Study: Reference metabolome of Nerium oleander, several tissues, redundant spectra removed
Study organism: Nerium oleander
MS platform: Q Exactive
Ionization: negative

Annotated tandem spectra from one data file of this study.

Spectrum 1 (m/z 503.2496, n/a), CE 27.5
59.0137(100) [C2H3O2-]|71.0137(16) [C3H3O2-]|73.0293(5) [C3H5O2-]|85.0294(7) [C4H5O2-]|89.0242(8) [C3H5O3-]|101.0242(11) [C4H5O3-]|113.0244(6) [C5H5O3-]|399.2390(10) [C21H35O7- (C3H4O4 lost)]|417.2496(13) [C21H37O8- (C3H2O3 lost)]
Result: Likely formula C24H40O11 ([M-H]-, ion C24H39O11-). Estimated probability 0.95.

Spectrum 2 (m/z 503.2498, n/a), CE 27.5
59.0138(100) [C2H3O2-]|71.0137(18) [C3H3O2-]|73.0293(6) [C3H5O2-]|85.0294(7) [C4H5O2-]|89.0243(8) [C3H5O3-]|101.0242(11) [C4H5O3-]|113.0243(8) [C5H5O3-]|161.0456(4)|381.2284(5) [C21H33O6- (C3H6O5 lost)]|399.2389(10) [C21H35O7- (C3H4O4 lost)]|417.2493(15) [C21H37O8- (C3H2O3 lost)]
Result: Likely formula C24H40O11 ([M-H]-, ion C24H39O11-). Likely class: Prenol lipids. Estimated probability 0.95.

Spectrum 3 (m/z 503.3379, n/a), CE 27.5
379.3017(1)|391.3021(1)|401.2855(1)|407.2954(2) [C28H39O2- (C2H8O4 lost)]|409.3133(4)|417.2739(1)|419.2949(1)|421.3111(4) [C29H41O2- (CH6O4 lost)]|425.3043(1)|439.3252(1)|441.3366(7) [C29H45O3- (CH2O3 lost)]|453.3016(1)|457.3322(5) [C29H45O4- (CH2O2 lost)]|473.3272(2)|485.3272(7) [C30H45O5- (H2O lost)]|503.3377(100) [C30H47O6- precursor]
Result: Arjungenin, C30H48O6, [M-H]-, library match (level 2). SMILES CC1(C)CCC2(C(=O)O)CCC3(C)C(=CCC4C5(C)CC(O)C(O)C(C)(CO)C5CCC43C)C2C1O Ambiguous: Myrianthic acid (CC1CCC2(C(=O)O)CCC3(C)C(=CCC4C5(C)CC(O)C(O)C(C)(CO)C5CCC43C)C2C1(C)O) fits too. Compound class: Prenol lipids.

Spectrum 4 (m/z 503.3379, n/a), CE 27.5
59.0137(3) [C2H3O2-]|71.0137(1) [C3H3O2-]|73.0294(1) [C3H5O2-]|85.0294(2) [C4H5O2-]|93.0344(1) [C6H5O-]|101.0242(1) [C4H5O3-]|109.0293(1) [C6H5O2-]|153.0196(1) [C7H5O4-]|183.1389(1) [C11H19O2-]|191.0562(7) [C7H11O6-]|209.1190(1) [C12H17O3-]|439.3209(1) [C29H43O3- (CH2O2 + H2O lost)]|503.3379(100) [C30H47O6- precursor]
Result: Ion formula C30H47O6-; adduct and structure open. Estimated probability 0.99.

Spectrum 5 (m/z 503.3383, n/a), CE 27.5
57.0345(1)|59.0139(1) [C2H3O2-]|71.0501(1) [C4H7O-]|191.0560(1) [C7H11O6-]|375.2685(1)|391.3000(2) [C28H39O- (C2H8O5 lost)]|421.3091(1)|435.2911(2) [C29H39O3- (CH8O3 lost)]|443.3142(2)|455.3142(1)|459.3489(2) [C29H47O4- (CO2 lost)]|485.3269(18) [C30H45O5- (H2O lost)]|503.3371(100) [C30H47O6- precursor]
Result: Ion formula C30H47O6-; adduct and structure open. Likely class: Prenol lipids. Estimated probability 1.00.

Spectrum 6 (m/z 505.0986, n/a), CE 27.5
96.9601(4)|107.0138(4)|109.0296(7)|151.0036(12)|163.0035(4)|177.0190(3)|178.9987(5)|226.0269(5)|227.0345(7) [C13H7O4-]|243.0296(26) [C13H7O5-]|254.0219(5)|255.0298(32)|271.0248(94)|272.0304(4)|300.0275(100) [C15H8O7-•]|301.0351(30) [C15H9O7-]|505.0989(64) [C23H21O13- precursor]
Result: Putatively Quercetin-3-O-glucosyl-6''-acetate (C23H22O13, [M-H]-): CC(=O)OCC1OC(Oc2c(-c3ccc(O)c(O)c3)oc3cc(O)cc(O)c3c2=O)C(O)C(O)C1O Stereochemistry is not determined.

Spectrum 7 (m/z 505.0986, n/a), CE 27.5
108.0217(3)|151.0036(8)|163.0033(3)|178.9981(4)|227.0346(5) [C13H7O4-]|243.0296(16) [C13H7O5-]|254.0218(3)|255.0298(32)|271.0246(81)|272.0305(3)|300.0273(100) [C15H8O7-•]|301.0349(21) [C15H9O7-]|445.0762(5)|505.0985(50) [C23H21O13- precursor]
Result: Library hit: Quercetin-3-O-glucosyl-6''-acetate; C23H22O13; [M-H]-; CC(=O)OCC1OC(Oc2c(-c3ccc(O)c(O)c3)oc3cc(O)cc(O)c3c2=O)C(O)C(O)C1O. Stereochemistry is not determined. Compound class: Flavonoids.

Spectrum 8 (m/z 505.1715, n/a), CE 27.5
59.0137(13) [C2H3O2-]|71.0137(6) [C3H3O2-]|101.0242(4) [C4H5O3-]|105.0345(5) [C7H5O-]|133.0293(12) [C8H5O2-]|177.0191(100) [C9H5O4-]|191.0559(6) [C7H11O6-]|445.2074(7)|505.1714(12) [C25H29O11- precursor]
Result: Likely formula C25H30O11 ([M-H]-, ion C25H29O11-). Estimated probability 0.96.

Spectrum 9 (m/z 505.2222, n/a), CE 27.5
59.0138(33) [C2H3O2-]|60.9931(19) [CHO3-]|71.0137(18) [C3H3O2-]|88.9879(100) [C2HO4-]|89.0242(18) [C3H5O3-]|96.9599(10)|101.0243(16) [C4H5O3-]|123.0451(21) [C7H7O2-]|123.0812(21) [C8H11O-]|134.0738(11) [C9H10O-•]|149.0453(10) [C5H9O5-]|191.0560(26) [C7H11O6-]|229.0868(28) [C14H13O3-]|261.1855(77) [C17H25O2-]|300.0271(12) [C15H8O7-•]|305.1757(49) [C18H25O4-]|445.2074(12)|505.2177(32) [C30H33O7- precursor]
Result: Ion C30H33O7-; neutral C30H34O7, RDBE 14; structure open.

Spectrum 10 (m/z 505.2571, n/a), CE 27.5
78.9589(29) [O3P-]|96.9696(3)|152.9957(47) [C3H6O5P-]|227.0318(4) [C6H12O7P-]|277.2170(100) [C18H29O2-]|505.2573(60) [C24H42O9P- precursor]
Result: lysophosphatidylglycerol; LPG 18:3; C24H43O9P; [M-H]-.

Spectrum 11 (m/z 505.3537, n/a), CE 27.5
59.0138(35) [C2H3O2-]|71.0138(9) [C3H3O2-]|71.0502(7) [C4H7O-]|85.0292(8) [C4H5O2-]|93.0343(5) [C6H5O-]|101.0243(5) [C4H5O3-]|135.0450(5) [C8H7O2-]|191.0560(33) [C7H11O6-]|192.0587(5)|205.1593(10) [C14H21O-]|209.1183(7) [C12H17O3-]|411.3278(5) [C28H43O2- (C2H6O4 lost)]|425.3433(35) [C29H45O2- (CH4O4 lost)]|441.3391(17)|443.3532(100) [C29H47O3- (CH2O3 lost)]|475.3414(6) [C29H47O5- (CH2O lost)]|487.3436(49) [C30H47O5- (H2O lost)]|505.3588(10) [C30H49O6- precursor]
Result: Ion formula C30H49O6-; adduct and structure open. Estimated probability 1.00.

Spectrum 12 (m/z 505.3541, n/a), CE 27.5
58.0059(7)|59.0137(6) [C2H3O2-]|97.0659(4) [C6H9O-]|145.0293(6) [C9H5O2-]|191.0567(4) [C7H11O6-]|221.8002(1)|377.2829(10)|387.2919(1)|393.3168(14) [C28H41O- (C2H8O5 lost)]|407.2948(4) [C28H39O2- (C2H10O4 lost)]|409.3130(2)|423.3270(29) [C29H43O2- (CH6O4 lost)]|425.3442(9)|441.3370(4) [C29H45O3- (CH2O2 + H2O lost)]|453.2987(2)|469.3318(5) [C30H45O4- (2 H2O lost)]|487.3430(6) [C30H47O5- (H2O lost)]|505.3535(100) [C30H49O6- precursor]
Result: Ion formula C30H49O6-; adduct and structure open. Estimated probability 1.00.

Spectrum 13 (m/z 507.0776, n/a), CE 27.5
59.0139(4)|60.9930(18) [CHO3-]|88.9879(100) [C2HO4-]|92.1013(4)|133.0293(15) [C8H5O2-]|163.0401(5) [C9H7O3-]|165.0188(4)|175.0397(5) [C10H7O3-]|284.0326(15) [C15H8O6-•]|285.0403(10) [C15H9O6-]|297.0400(17) [C16H9O6-]|298.0477(12) [C16H10O6-•]|299.0564(24) [C16H11O6-]|311.0566(4) [C17H11O6- (C5H8O8 lost)]|327.0508(98) [C17H11O7- (C5H8O7 lost)]|339.0498(3)|357.0623(19) [C18H13O8- (C4H6O6 lost)]|417.0825(95) [C20H17O10- (C2H2O4 lost)]
Result: Ion formula C22H19O14-; adduct and structure open. Estimated probability 0.99.

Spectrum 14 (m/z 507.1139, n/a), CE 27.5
59.0138(8) [C2H3O2-]|69.0345(5) [C4H5O-]|97.0297(5) [C5H5O2-]|123.0087(14)|124.0164(36) [C6H4O3-•]|125.0242(73) [C6H5O3-]|134.0372(13) [C8H6O2-•]|149.9957(62)|151.0031(5)|160.0164(16)|168.0063(98) [C7H4O5-•]|169.0140(13) [C7H5O5-]|175.0396(17) [C10H7O3-]|191.0564(7) [C7H11O6-]|193.0496(5) [C10H9O4-]|313.0566(5) [C13H13O9- (C10H10O4 lost)]|331.0665(17) [C13H15O10- (C10H8O3 lost)]|507.1140(100) [C23H23O13- precursor]
Result: Likely formula C23H24O13 ([M-H]-, ion C23H23O13-). Estimated probability 0.99.

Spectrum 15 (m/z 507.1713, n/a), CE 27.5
59.0138(4) [C2H3O2-]|60.9930(17) [CHO3-]|88.9879(100) [C2HO4-]|93.0344(5) [C6H5O-]|191.0559(5) [C7H11O6-]
Result: Best ion formula, uncertain: C21H31O14-. Estimated probability 0.51.

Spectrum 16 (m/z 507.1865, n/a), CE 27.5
88.9879(4)|135.0451(100) [C8H7O2-]|179.0348(75) [C9H7O4-]
Result: Likely formula C25H32O11 ([M-H]-, ion C25H31O11-). Estimated probability 0.99.
Structure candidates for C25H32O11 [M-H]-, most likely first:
  CC(C)(O)C1CC=C(C(=O)OCC2OC(Oc3ccc(C=CC(=O)O)cc3O)C(O)C(O)C2O)CC1 (in silico) 7%
  C=CC(C)(O)CCC=C(C)C(=O)OCC1OC(Oc2ccc(C=CC(=O)O)cc2O)C(O)C(O)C1O (in silico) 3%
  CC(C)(O)C1CC=C(C(=O)OCC2OC(Oc3cc(C=CC(=O)O)ccc3O)C(O)C(O)C2O)CC1 (in silico) 3%
  something else 87%

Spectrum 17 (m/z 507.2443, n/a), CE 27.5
55.0189(9) [C3H3O-]|57.0345(7) [C3H5O-]|59.0138(80) [C2H3O2-]|71.0138(100) [C3H3O2-]|73.0294(32) [C3H5O2-]|83.0137(13) [C4H3O2-]|85.0294(51) [C4H5O2-]|89.0244(24) [C3H5O3-]|95.0138(8) [C5H3O2-]|99.0088(15) [C4H3O3-]|101.0243(63) [C4H5O3-]|113.0244(41) [C5H5O3-]|125.0243(5) [C6H5O3-]|159.0292(6) [C6H7O5-]|161.0453(40) [C6H9O5-]|177.0193(11) [C9H5O4-]|315.1813(90) [C16H27O6- (C7H12O6 lost)]|447.2232(91) [C21H35O10- (C2H4O2 lost)]
Result: Likely formula C21H36O10 ([M+CH3COO]-, ion C23H39O12-). Likely class: Prenol lipids. Estimated probability 0.94.

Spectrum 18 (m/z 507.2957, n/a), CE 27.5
133.0293(25) [C8H5O2-]|134.0371(8)|135.0449(18) [C8H7O2-]|137.0242(4) [C7H5O3-]|161.0242(100) [C9H5O3-]|179.0349(5) [C9H7O4-]|271.2278(10) [C16H31O3-]|279.2330(5) [C18H31O2-]|347.2586(8) [C22H35O3- (C6H8O5 lost)]|415.2490(36) [C25H35O5- (C3H8O3 lost)]|433.2603(8) [C25H37O6- (C3H6O2 lost)]|507.2961(52) [C28H43O8- precursor]
Result: Likely formula C28H44O8 ([M-H]-, ion C28H43O8-). Estimated probability 1.00.
Structure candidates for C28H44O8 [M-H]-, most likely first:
  O=C(C=Cc1ccc(O)c(O)c1)OCCCCCCCCCCCCCCCC(=O)OCC(O)CO (in silico) 19%
  something else 81%

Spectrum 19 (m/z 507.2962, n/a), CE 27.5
59.0138(4) [C2H3O2-]|117.0345(23) [C8H5O-]|119.0500(36) [C8H7O-]|121.0294(6) [C7H5O2-]|145.0294(100) [C9H5O2-]|163.0399(22) [C9H7O3-]|287.2231(9) [C16H31O4-]|415.2493(14) [C25H35O5- (C3H8O3 lost)]|433.2614(12)|507.2965(49) [C28H43O8- precursor]
Result: Ion formula C28H43O8-; adduct and structure open. Estimated probability 1.00.

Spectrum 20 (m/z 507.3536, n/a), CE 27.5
55.0188(7) [C3H3O-]|57.0344(6) [C3H5O-]|59.0138(27) [C2H3O2-]|71.0137(39) [C3H3O2-]|73.0293(15) [C3H5O2-]|83.0135(11) [C4H3O2-]|85.0293(26) [C4H5O2-]|87.0086(5) [C3H3O3-]|93.0344(7) [C6H5O-]|101.0243(30) [C4H5O3-]|113.0243(13) [C5H5O3-]|135.0450(21) [C8H7O2-]|161.0455(5) [C6H9O5-]|179.0345(8) [C9H7O4-]|191.0559(33) [C7H11O6-]|345.3008(6) [C20H41O4- (C6H10O5 lost)]|374.0624(6)|507.3538(100) [C26H51O9- precursor]
Result: Likely formula C26H52O9 ([M-H]-, ion C26H51O9-). Estimated probability 0.94.
